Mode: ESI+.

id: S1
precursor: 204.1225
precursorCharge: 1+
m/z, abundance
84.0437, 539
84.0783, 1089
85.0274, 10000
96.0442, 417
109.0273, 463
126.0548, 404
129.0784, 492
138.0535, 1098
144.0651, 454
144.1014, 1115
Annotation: Composition C9H18NO4+; not identified further. Observed at 0.3 min.
Peaks:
  m/z 84.0437 C4H6NO+
  m/z 85.0274 C4H5O2+
  m/z 96.0442 C5H6NO+
  m/z 109.0273 C6H5O2+ (loss of C3H13NO2)
  m/z 126.0548 C6H8NO2+ (loss of C3H10O2)
  m/z 138.0535 C7H8NO2+ (loss of C2H10O2)
  m/z 144.0651 C6H10NO3+ (loss of C3H8O)
  m/z 144.1014 C7H14NO2+ (loss of C2H4O2)

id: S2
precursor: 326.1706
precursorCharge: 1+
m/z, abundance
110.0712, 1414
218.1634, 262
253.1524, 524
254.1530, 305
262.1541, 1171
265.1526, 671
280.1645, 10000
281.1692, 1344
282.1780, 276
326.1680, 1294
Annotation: Likely formula C15H23N3O5 ([M+H]+, ion C15H24N3O5+). Observed at 2.1 min.
Peaks:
  m/z 110.0712 C5H8N3+
  m/z 253.1524 C13H21N2O3+ (loss of C2H3NO2)
  m/z 262.1541 C14H20N3O2+ (loss of CH2O2 + H2O)
  m/z 265.1526 C14H21N2O3+ (loss of CH3NO2)
  m/z 280.1645 C14H22N3O3+ (loss of CH2O2)
  m/z 326.1680 C15H24N3O5+ precursor
Candidates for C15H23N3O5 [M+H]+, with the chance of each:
  O=C(O)CCCCCCCC(=O)NC(Cc1cnc[nH]1)C(=O)O (in silico), p=20%
  other, p=80%

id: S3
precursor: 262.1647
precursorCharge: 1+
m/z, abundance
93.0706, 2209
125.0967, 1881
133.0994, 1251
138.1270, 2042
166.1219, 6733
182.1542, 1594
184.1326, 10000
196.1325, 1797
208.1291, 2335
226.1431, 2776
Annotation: Likely formula C12H23NO5 ([M+H]+, ion C12H24NO5+). Observed at 2.5 min.
Peaks:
  m/z 138.1270 C9H16N+
  m/z 166.1219 C10H16NO+ (loss of C2H8O4)
  m/z 184.1326 C10H18NO2+ (loss of C2H6O3)
  m/z 196.1325 C11H18NO2+ (loss of CH6O3)
  m/z 226.1431 C12H20NO3+ (loss of 2 H2O)

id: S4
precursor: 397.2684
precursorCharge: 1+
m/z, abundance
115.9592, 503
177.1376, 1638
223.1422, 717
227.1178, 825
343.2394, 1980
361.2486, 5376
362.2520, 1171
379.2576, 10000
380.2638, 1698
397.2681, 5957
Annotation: Composition C21H37N2O5+; not identified further. Observed at 3.8 min.
Peaks:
  m/z 177.1376 C11H17N2+
  m/z 223.1422 C12H19N2O2+
  m/z 361.2486 C21H33N2O3+ (loss of 2 H2O)
  m/z 379.2576 C21H35N2O4+ (loss of H2O)
  m/z 397.2681 C21H37N2O5+ precursor

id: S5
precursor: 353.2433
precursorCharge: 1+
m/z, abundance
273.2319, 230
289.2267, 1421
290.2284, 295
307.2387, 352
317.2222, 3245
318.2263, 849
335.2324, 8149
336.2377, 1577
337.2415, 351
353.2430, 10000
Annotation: Likely formula C19H32N2O4 ([M+H]+, ion C19H33N2O4+). Class: Fatty Acyls. Observed at 3.9 min.
Peaks:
  m/z 289.2267 C18H29N2O+ (loss of CH2O2 + H2O)
  m/z 317.2222 C19H29N2O2+ (loss of 2 H2O)
  m/z 335.2324 C19H31N2O3+ (loss of H2O)
  m/z 353.2430 C19H33N2O4+ precursor

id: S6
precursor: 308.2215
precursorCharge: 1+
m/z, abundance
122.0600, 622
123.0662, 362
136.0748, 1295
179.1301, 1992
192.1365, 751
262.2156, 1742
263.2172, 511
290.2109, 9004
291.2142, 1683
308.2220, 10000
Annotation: Likely formula C18H29NO3 ([M+H]+, ion C18H30NO3+). Observed at 4.2 min.
Peaks:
  m/z 122.0600 C7H8NO+
  m/z 136.0748 C8H10NO+
  m/z 179.1301 C11H17NO+•
  m/z 192.1365 C12H18NO+
  m/z 262.2156 C17H28NO+ (loss of CH2O2)
  m/z 290.2109 C18H28NO2+ (loss of H2O)
  m/z 308.2220 C18H30NO3+ precursor

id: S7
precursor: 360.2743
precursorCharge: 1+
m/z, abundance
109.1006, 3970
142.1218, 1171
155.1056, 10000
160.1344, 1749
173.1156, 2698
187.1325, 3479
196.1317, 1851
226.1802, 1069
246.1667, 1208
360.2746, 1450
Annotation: Composition C19H38NO5+; not identified further. Observed at 4.6 min.
Peaks:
  m/z 109.1006 C8H13+
  m/z 142.1218 C8H16NO+
  m/z 155.1056 C9H15O2+
  m/z 173.1156 C9H17O3+
  m/z 187.1325 C10H19O3+
  m/z 196.1317 C11H18NO2+
  m/z 226.1802 C13H24NO2+
  m/z 360.2746 C19H38NO5+ precursor

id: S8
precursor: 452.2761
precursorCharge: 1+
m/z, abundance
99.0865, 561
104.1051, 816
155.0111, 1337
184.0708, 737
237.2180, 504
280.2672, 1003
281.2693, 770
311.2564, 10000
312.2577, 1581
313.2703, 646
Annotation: Composition C21H43NO7P+; not identified further. Observed at 6.0 min.
Peaks:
  m/z 311.2564 C19H35O3+
  m/z 313.2703 C19H37O3+

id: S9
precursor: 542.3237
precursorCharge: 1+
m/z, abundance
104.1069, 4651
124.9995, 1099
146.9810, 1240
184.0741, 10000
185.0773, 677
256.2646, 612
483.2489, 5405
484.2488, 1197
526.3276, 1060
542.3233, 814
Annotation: Composition C26H50NNaO7P+; not identified further. Observed at 6.3 min.
Peaks:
  m/z 104.1069 C5H14NO+
  m/z 146.9810 C2H5NaO4P+
  m/z 184.0741 C12H10NO+
  m/z 542.3233 C26H50NNaO7P+ precursor

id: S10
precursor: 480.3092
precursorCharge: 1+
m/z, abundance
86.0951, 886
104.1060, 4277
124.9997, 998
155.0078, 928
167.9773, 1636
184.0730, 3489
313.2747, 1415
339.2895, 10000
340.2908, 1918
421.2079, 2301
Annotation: Composition C23H47NO7P+; not identified further. Observed at 6.6 min.
Peaks:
  m/z 86.0951 C5H12N+
  m/z 104.1060 C5H14NO+
  m/z 124.9997 C2H6O4P+
  m/z 184.0730 C5H15NO4P+
  m/z 313.2747 C22H35N+•
  m/z 339.2895 C21H39O3+

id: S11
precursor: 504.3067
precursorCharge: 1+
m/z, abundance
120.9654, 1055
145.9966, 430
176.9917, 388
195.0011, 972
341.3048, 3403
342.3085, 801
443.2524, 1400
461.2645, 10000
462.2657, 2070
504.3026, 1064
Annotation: C23H48NO7P, seen as [M+Na]+: LPE 18:0. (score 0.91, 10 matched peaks). Observed at 7.0 min.
Peaks:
  m/z 145.9966 C2H6NNaO3P+
  m/z 176.9917 C3H7NaO5P+
  m/z 195.0011 C3H9NaO6P+
  m/z 341.3048 C21H41O3+
  m/z 443.2524 C21H41NaO6P+ (loss of C2H7NO)
  m/z 504.3026 C23H48NNaO7P+ precursor

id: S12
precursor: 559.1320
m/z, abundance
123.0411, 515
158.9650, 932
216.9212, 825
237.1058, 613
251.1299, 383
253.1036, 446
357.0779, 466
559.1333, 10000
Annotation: No annotation. Observed at 8.5 min.

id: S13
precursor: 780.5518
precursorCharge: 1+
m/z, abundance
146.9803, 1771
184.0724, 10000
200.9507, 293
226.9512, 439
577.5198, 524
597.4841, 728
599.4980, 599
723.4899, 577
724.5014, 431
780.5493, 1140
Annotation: Lipid PC 36:5 (C44H78NO8P, [M+H]+); chains and positions are not fixed. Observed at 8.6 min.
Peaks:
  m/z 184.0724 C5H15NO4P+
  m/z 599.4980 C39H67O4+
  m/z 723.4899 C41H72O8P+ (loss of C3H7N)
  m/z 780.5493 C44H79NO8P+ precursor

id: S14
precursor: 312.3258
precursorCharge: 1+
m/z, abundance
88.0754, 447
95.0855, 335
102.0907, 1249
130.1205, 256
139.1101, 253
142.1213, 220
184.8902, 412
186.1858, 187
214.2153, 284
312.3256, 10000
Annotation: Likely formula C20H41NO ([M+H]+, ion C20H42NO+). Observed at 9.2 min.
Peaks:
  m/z 88.0754 C4H10NO+
  m/z 95.0855 C7H11+
  m/z 102.0907 C5H12NO+
  m/z 139.1101 C9H15O+
  m/z 142.1213 C8H16NO+
  m/z 214.2153 C13H28NO+ (loss of C7H14)
  m/z 312.3256 C20H42NO+ precursor

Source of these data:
Species: Mus musculus
MS platform: maXis
Preparation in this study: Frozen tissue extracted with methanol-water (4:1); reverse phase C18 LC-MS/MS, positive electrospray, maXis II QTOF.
Run details: sex: male; treatment: gavage of labeled Tyr-CA; medium: normal chow; latitude and longitude as deposited: 32.88 N, 117.23 W; extract: methanol-water (4:1); method: C18 reverse phase, ESI positive, maXis II; material: colon
Study: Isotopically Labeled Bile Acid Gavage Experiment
